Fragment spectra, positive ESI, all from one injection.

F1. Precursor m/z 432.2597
67.0541 9 C5H7+
85.0645 15 C5H9O+
95.0853 100 C7H11+
107.0855 7 C8H11+
113.0595 11 C6H9O2+
119.0854 16 C9H11+
121.1011 8 C9H13+
123.0803 31 C8H11O+
135.1167 35 C10H15+
137.0962 4 C9H13O+
147.1167 9 C11H15+
149.0962 43 C10H13O+
151.1480 10 C11H19+
161.1324 21 C12H17+
163.1115 8 C11H15O+
165.1275 10 C11H17O+
179.1434 8 C12H19O+
189.1274 28 C13H17O+
207.1382 46 C13H19O2+
Annotation: Likely formula C21H34O8 ([M+NH4]+, ion C21H38NO8+). Retention 239 s.

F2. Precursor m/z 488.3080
72.0804 20 C4H10N+
75.0550 4 C2H7N2O+
86.0962 100 C5H12N+
143.1178 59 C7H15N2O+
147.0439 9 C9H7O2+
171.1129 13 C8H15N2O2+
185.1647 29 C10H21N2O+
205.1184 6 C8H17N2O4+
209.0455 5
239.1758 7 C13H23N2O2+
266.0241 5
284.1969 9 C14H26N3O3+
Annotation: Likely formula C22H41N5O7 ([M+H]+, ion C22H42N5O7+). Class: Carboxylic acids and derivatives. Retention 263 s.

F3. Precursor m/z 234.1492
55.0543 12 C4H7+
57.0698 6 C4H9+
68.0493 8 C4H6N+
69.0334 21 C4H5O+
69.0697 14 C5H9+
86.0598 9 C4H8NO+
87.0440 7 C4H7O2+
103.0540 32 C8H7+
115.0542 6 C9H7+
123.0437 7 C7H7O2+
129.0697 19 C10H9+
131.0491 100 C9H7O+
143.0497 8
147.0442 39 C9H7O2+ (loss of C5H13N)
148.0516 7
148.0760 9 C9H10NO+ (loss of C5H10O)
149.0597 23 C9H9O2+ (loss of C5H11N)
157.0645 14 C11H9O+ (loss of C3H11NO)
161.0599 32 C10H9O2+ (loss of C4H11N)
162.0666 8
164.0706 36 C9H10NO2+ (loss of C5H10)
175.0758 30 C11H11O2+ (loss of C3H9N)
Annotation: The ion is C14H20NO2+. Retention 230 s.

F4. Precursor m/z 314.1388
137.0595 8 C8H9O2+
151.0752 70 C9H11O2+
152.0704 18 C8H10NO2+
162.0546 5 C9H8NO2+
165.0908 13 C10H13O2+
298.1072 45 C17H16NO4+ (loss of CH4)
299.1150 87 C17H17NO4+•
314.1385 100 C18H20NO4+ (precursor)
Annotation: Likely formula C18H19NO4 ([M+H]+, ion C18H20NO4+). Retention 201 s.

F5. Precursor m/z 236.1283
70.0649 68 C4H8N+
88.0754 85 C4H10NO+
93.0694 6 C7H9+
107.0489 100 C7H7O+
112.0754 5 C6H10NO+
121.0647 48 C8H9O+
130.0856 4 C6H12NO2+
162.0555 14 C9H8NO2+ (loss of C4H10O)
Annotation: Likely formula C13H17NO3 ([M+H]+, ion C13H18NO3+). Class: Phenols. Retention 226 s.
Ranked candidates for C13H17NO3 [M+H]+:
  CC1(O)CN(C(=O)CCc2ccccc2O)C1 (32%)
  O=C(CCc1ccccc1O)N1CCC(O)C1 (6%)
  N-(3-hydroxycyclobutyl)-3-(2-hydroxyphenyl)propanamide, O=C(CCc1ccccc1O)NC1CC(O)C1 (4%)
  none of these (58%)

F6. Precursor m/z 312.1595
58.0649 100 C3H8N+
73.0281 11 C3H5O2+
217.0649 34 C16H9O+ (loss of C3H13NO2)
249.0910 5 C17H13O2+ (loss of C2H9NO)
Annotation: The ion is C19H22NO3+. Retention 270 s.

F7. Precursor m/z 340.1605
61.0285 5 C2H5O2+
69.0337 41 C4H5O+
71.0494 6 C4H7O+
81.0338 23 C5H5O+
85.0288 100 C4H5O2+
87.0080 48 C3H3O3+
97.0289 33 C5H5O2+
99.0445 15 C5H7O2+
105.0187 39 C3H5O4+
109.0290 28 C6H5O2+
127.0396 41 C6H7O3+
145.0500 4 C6H9O4+
159.0299 13
Annotation: Likely formula C13H22O9 ([M+NH4]+, ion C13H26NO9+). Retention 232 s.
Ranked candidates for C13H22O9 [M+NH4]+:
  CCCCOC1OC(COC(=O)CC(=O)O)C(O)C(O)C1O (in silico) (11%)
  CC(C)COC1OC(COC(=O)CC(=O)O)C(O)C(O)C1O (in silico) (3%)
  none of these (86%)

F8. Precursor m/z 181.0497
54.9467 12
55.0178 5 C3H3O+
57.9346 24
65.0384 32 C5H5+
67.0540 41 C5H7+
68.9968 100 C3HO2+
70.9416 21
79.0540 14 C6H7+
88.9523 12
91.0542 5 C7H7+ (loss of C2H2O4)
95.0490 14 C6H7O+ (loss of C3H2O3)
98.9613 11
111.9684 23
115.9699 5
116.9721 11
123.0435 7 C7H7O2+ (loss of C2H2O2)
151.0394 6 C8H7O3+ (loss of CH2O)
169.0068 5
171.8825 5
Annotation: The ion is C9H9O4+. Possibly formed in the source. Retention 207 s.

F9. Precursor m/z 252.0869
79.0541 35 C6H7+
86.0235 4 C3H4NO2+
103.0542 5 C8H7+
104.0341 22 C3H6NO3+
106.0650 47 C7H8N+
107.0491 100 C7H7O+
131.0492 24 C9H7O+
Annotation: Likely formula C12H13NO5 ([M+H]+, ion C12H14NO5+). Class: Phenylpropanoic acids. Retention 251 s.
Ranked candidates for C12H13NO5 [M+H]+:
  O=C(O)CC(=O)NC(CC(=O)O)c1ccccc1 (in silico) (22%)
  none of these (78%)

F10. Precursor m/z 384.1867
69.0334 7 C4H5O+
81.0334 6 C5H5O+
85.0283 100 C4H5O2+
97.0283 17 C5H5O2+
99.0440 30 C5H7O2+
103.0389 69 C4H7O3+
109.0284 14 C6H5O2+
127.0390 93 C6H7O3+
145.0497 17 C6H9O4+
Annotation: Likely formula C15H26O10 ([M+NH4]+, ion C15H30NO10+). Class: Saccharolipids. Retention 208 s.
Ranked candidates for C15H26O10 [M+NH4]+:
  CC(C)OC1OC(COC(=O)CC(C)(O)CC(=O)O)C(O)C(O)C1O (22%)
  CC(C)OC1OC(CO)C(OC(=O)CC(C)(O)CC(=O)O)C(O)C1O (13%)
  none of these (65%)

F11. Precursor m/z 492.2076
137.0594 30 C8H9O2+
145.0283 14 C9H5O2+
177.0547 100 C10H9O3+
321.0958 5
Annotation: Likely formula C21H30O12 ([M+NH4]+, ion C21H34NO12+). Retention 252 s.
Ranked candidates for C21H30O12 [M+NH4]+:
  6-Feruloylglucose 2,3,4-trihydroxy-3-methylbutylglycoside, COc1cc(C=CC(=O)OCC2OC(OCC(O)C(C)(O)CO)C(O)C(O)C2O)ccc1O (12%)
  none of these (88%)

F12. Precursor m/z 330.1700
127.1249 4
135.0441 5
137.0597 42 C8H9O2+ from *Cc1ccc(OC)c(O)c1
143.0490 22 C10H7O+
151.0745 5 C9H11O2+
162.9862 4
175.0757 21 C11H11O2+
177.0793 5
192.1020 100 C11H14NO2+ from *C1c2cc(O)c(OC)cc2CCN1C
267.1020 6 C17H15O3+ (loss of C2H9NO)
Annotation: C19H23NO4, seen as [M+H]+. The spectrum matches Reticuline, COc1ccc(CC2c3cc(O)c(OC)cc3CCN2C)cc1O (MSI level 2). (Organoheterocyclic compounds > Isoquinolines and derivatives). Retention 248 s.

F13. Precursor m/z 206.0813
91.0539 4 C7H7+
93.0695 5 C7H9+
103.0539 24 C8H7+
118.0648 22 C8H8N+ (loss of C3H4O3)
120.0805 100 C8H10N+ (loss of C3H2O3)
146.0599 9 C9H8NO+ (loss of C2H4O2)
Annotation: The ion is C11H12NO3+. Retention 272 s.
Ranked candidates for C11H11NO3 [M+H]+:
  3-(2,3-dihydroindol-1-yl)-3-oxopropanoic acid, O=C(O)CC(=O)N1CCc2ccccc21 (12%)
  O=C(O)CC(=O)NC=Cc1ccccc1 (in silico) (3%)
  none of these (85%)

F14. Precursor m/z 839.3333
94.0648 13 C6H8N+
122.0598 38 C7H8NO+
136.0755 21 C8H10NO+
138.0912 32 C8H12NO+
162.0553 14 C9H8NO2+
166.0863 92 C9H12NO2+
216.1383 15 C14H18NO+
217.1342 60
242.1183 13
243.1138 23
285.0873 25 C15H13N2O4+
289.1189 17 C15H17N2O4+
313.1550 16 C18H21N2O3+
329.1137 15 C17H17N2O5+
339.1353 24 C22H17N3O+•
357.1451 73 C19H21N2O5+
365.1141 11 C8H21N4O12+
450.1671 40
462.1682 13 C30H24NO4+
480.1771 100
492.1761 12 C26H26N3O7+
645.2549 25
Annotation: Likely formula C41H50N4O15 ([M+H]+, ion C41H51N4O15+). Class: Tetrapyrroles and derivatives. Retention 270 s.
Ranked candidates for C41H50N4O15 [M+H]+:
  Ep-PxB-2, COC(=O)C1C(=O)c2c([nH]c(Cc3[nH]c(C=O)c(C)c3CCOC3OC(CO)C(O)C(O)C3O)c2C)C1c1[nH]c(C=C2NC(=O)C(C(O)CO)=C2C)c(C)c1CCC(=O)O (11%)
  none of these (89%)

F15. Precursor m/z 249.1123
55.0177 25 C3H3O+
57.0333 24 C3H5O+
59.0491 6 C3H7O+
61.0282 12 C2H5O2+
68.9970 7 C3HO2+
69.0333 100 C4H5O+
71.0490 10 C4H7O+
73.0282 11 C3H5O2+
81.0333 58 C5H5O+
83.8769 6
85.0282 100 C4H5O2+
87.0075 44 C3H3O3+
97.0282 40 C5H5O2+
99.0440 21 C5H7O2+
105.0182 10 C3H5O4+
109.0283 20 C6H5O2+
127.0386 13 C6H7O3+
129.0700 11 C10H9+
131.0857 10 C10H11+
141.0708 7
159.0794 14 C11H11O+ (loss of C3H6O3)
200.1684 6
Annotation: The ion is C14H17O4+. Retention 231 s.

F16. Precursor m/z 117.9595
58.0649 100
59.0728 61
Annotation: Unknown. Retention 265 s.

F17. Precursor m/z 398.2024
69.0332 11 C4H5O+
81.0333 9 C5H5O+
85.0282 100 C4H5O2+
86.0600 5
97.0282 15 C5H5O2+
99.0439 30 C5H7O2+
103.0388 73 C4H7O3+
104.0705 23
105.0699 5 C8H9+
109.0283 16 C6H5O2+
127.0389 92 C6H7O3+
145.0496 21 C6H9O4+
161.0600 21 C10H9O2+
191.0707 7 C11H11O3+
192.0745 7
236.1288 27
Annotation: The ion is C16H32NO10+. Retention 256 s.

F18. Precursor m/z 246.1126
91.0540 37 C7H7+
100.0755 9 C5H10NO+
119.0490 72 C8H7O+
147.0440 100 C9H7O2+ (loss of C5H9NO)
Annotation: The ion is C14H16NO3+. Retention 238 s.

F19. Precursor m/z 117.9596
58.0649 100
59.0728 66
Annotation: No annotation. Retention 211 s.

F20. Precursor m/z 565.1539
271.0602 5 C15H11O5+
283.0611 18
295.0590 9 C17H11O5+
313.0712 100 C17H13O6+
337.0718 20
343.0800 8 C18H15O7+
351.0879 8
367.0818 20 C20H15O7+
379.0849 12
397.0929 44
415.1035 45
433.1134 28 C21H21O10+
Annotation: Likely formula C26H28O14 ([M+H]+, ion C26H29O14+). Retention 268 s.
Ranked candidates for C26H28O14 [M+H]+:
  O=c1cc(-c2ccc(O)cc2)oc2c(C3OC(CO)C(O)C(O)C3OC3OCC(O)C(O)C3O)c(O)cc(O)c12 (34%)
  Isovitexin 2''-O-arabinoside, O=c1cc(-c2ccc(O)cc2)oc2cc(O)c(C3OC(CO)C(O)C(O)C3OC3OCC(O)C(O)C3O)c(O)c12 (13%)
  none of these (53%)

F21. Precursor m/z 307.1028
69.0333 30 C4H5O+
71.0488 10 C4H7O+
81.0333 20 C5H5O+
85.0282 100 C4H5O2+
97.0280 21 C5H5O2+
99.0439 70 C5H7O2+
103.0387 52 C4H7O3+
109.0282 22 C6H5O2+
113.8699 9
127.0388 64 C6H7O3+
165.8855 6
178.1097 6
197.8760 8
220.0369 9
221.0402 21
235.0614 11
236.0642 29
262.7989 5
Annotation: The ion is C12H19O9+. Retention 242 s.
Ranked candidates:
  CC(O)(CC(=O)O)CC(=O)OCC1OC(O)C(O)C(O)C1O as [M+H-H2O]+ (30%)
  OCC1=CC(O)C(O)C(OC2C(CO)OC(O)C(O)C2O)O1 as [M+H-H2O]+ (4%)
  CC(=O)OCC1OC(OC2COC(=O)C2)C(O)C(O)C1O as [M+H]+ (in silico) (4%)
  none of these (62%)

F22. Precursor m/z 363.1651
69.0332 25 C4H5O+
71.0489 9 C4H7O+
81.0333 43 C5H5O+
85.0282 100 C4H5O2+
97.0281 6 C5H5O2+
99.0439 51 C5H7O2+
103.0387 49 C4H7O3+
109.0283 37 C6H5O2+
127.0388 82 C6H7O3+
Annotation: The ion is C16H27O9+. Retention 255 s.

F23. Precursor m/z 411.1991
203.0525 100 C6H12NaO6+
231.1357 82 C13H20NaO2+
353.1568 34 C16H26NaO7+ (loss of C3H6O)
411.1987 96 C19H32NaO8+ (precursor)
Annotation: Likely formula C19H32O8 ([M+Na]+, ion C19H32NaO8+). Retention 228 s.
Ranked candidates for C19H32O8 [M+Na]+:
  CC(=O)CC(O)C1=C(C)CC(OC2OC(CO)C(O)C(O)C2O)CC1(C)C (in silico) (6%)
  CC(=O)CCC1=C(C)C(OC2OC(CO)C(O)C(O)C2O)C(O)CC1(C)C (3%)
  Rehmaionoside C, CC(=O)C=CC1(O)C(C)(C)CCCC1(C)OC1OC(CO)C(O)C(O)C1O (3%)
  none of these (88%)

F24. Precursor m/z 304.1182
91.0538 6 C7H7+
95.0490 6 C6H7O+
119.0488 13 C8H7O+
137.0233 87 C7H5O3+
137.0764 5
151.0753 100 C9H11O2+
153.8180 5
162.8778 10
180.8890 21
190.8720 17
208.8834 61
220.7639 5
226.8942 22
Annotation: The ion is C16H18NO5+. Retention 246 s.

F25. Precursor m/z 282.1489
58.0649 100 C3H8N+
134.0961 11 C9H12N+
191.0855 12 C15H11+ (loss of C3H9NO2)
219.0806 12 C16H11O+ (loss of C2H9NO)
237.0912 23 C16H13O2+ (loss of C2H7N)
Annotation: Likely formula C18H20NO2 ([M]+, ion C18H20NO2+). Retention 269 s.
Ranked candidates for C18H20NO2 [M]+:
  C[N+]1(C)CCc2cccc3c2C1Cc1ccc(O)c(O)c1-3 (27%)
  C[N+]1(C)CCc2cc(O)c(O)c3c2C1Cc1ccccc1-3 (in silico) (5%)
  none of these (68%)

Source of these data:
Source: Piper
MS platform: Orbitrap ID-X
Preparation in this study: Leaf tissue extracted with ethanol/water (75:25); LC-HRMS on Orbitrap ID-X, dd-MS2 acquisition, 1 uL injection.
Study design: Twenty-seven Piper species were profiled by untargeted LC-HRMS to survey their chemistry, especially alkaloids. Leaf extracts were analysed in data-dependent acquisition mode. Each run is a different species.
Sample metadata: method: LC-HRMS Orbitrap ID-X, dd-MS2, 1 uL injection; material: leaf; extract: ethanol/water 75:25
Data set: Piper Plants LC-HRMS Screening
Tags: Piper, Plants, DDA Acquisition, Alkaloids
